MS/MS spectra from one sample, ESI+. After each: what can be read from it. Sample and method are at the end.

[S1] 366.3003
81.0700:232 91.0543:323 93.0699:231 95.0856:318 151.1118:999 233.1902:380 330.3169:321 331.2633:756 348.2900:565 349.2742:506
The ion is C22H40NO3+. Elutes at 620 s.
Peak formulas, by exact mass: 81.0700 C6H9+ | 91.0543 C7H7+ | 93.0699 C7H9+ | 95.0856 C7H11+ | 151.1118 C10H15O+ | 233.1902 C16H25O+ (loss of C6H15NO2) | 331.2633 C22H35O2+ (loss of H2O + NH3) | 348.2900 C22H38NO2+ (loss of H2O) | 349.2742 C22H37O3+ (loss of NH3)

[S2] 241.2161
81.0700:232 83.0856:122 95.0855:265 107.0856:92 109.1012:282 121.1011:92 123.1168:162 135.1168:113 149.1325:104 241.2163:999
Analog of FA 20:2; mass difference -68.0626, -C5H8. Likely C15H28O2, observed as [M+H]+. The scaffold is a hypothesis. Elutes at 619 s.
Peak formulas, by exact mass: 81.0700 C6H9+ (loss of C9H20O2) | 83.0856 C6H11+ (loss of C9H18O2) | 95.0855 C7H11+ (loss of C8H18O2) | 107.0856 C8H11+ (loss of C7H18O2) | 109.1012 C8H13+ (loss of C7H16O2) | 121.1011 C9H13+ (loss of C6H16O2) | 123.1168 C9H15+ (loss of C6H14O2) | 241.2163 C15H29O2+ (precursor)

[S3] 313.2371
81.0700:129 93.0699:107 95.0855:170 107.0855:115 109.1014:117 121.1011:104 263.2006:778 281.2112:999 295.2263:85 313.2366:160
Level 3: related to FA 15:1 methyl ester, with +C2H2O2 (+58.0055 Da). Formula C18H32O4, [M+H]+. Treat the relationship as a lead only. Elutes at 626 s.
Peak formulas, by exact mass: 81.0700 C6H9+ | 93.0699 C7H9+ | 95.0855 C7H11+ | 107.0855 C8H11+ | 109.1014 C8H13+ | 121.1011 C9H13+ (loss of C9H20O4) | 263.2006 C17H27O2+ (loss of CH6O2) | 281.2112 C17H29O3+ (loss of CH4O) | 313.2366 C18H33O4+ (precursor)

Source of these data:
Source given for the study: environmental samples
Instrument: Q Exactive
Study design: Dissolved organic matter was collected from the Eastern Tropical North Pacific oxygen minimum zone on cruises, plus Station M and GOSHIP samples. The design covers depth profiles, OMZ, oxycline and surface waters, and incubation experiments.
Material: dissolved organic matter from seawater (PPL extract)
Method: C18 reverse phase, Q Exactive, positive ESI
Extract: solid phase extraction (PPL), methanol
Title: Lab ETNP 2017 and 2018
Repository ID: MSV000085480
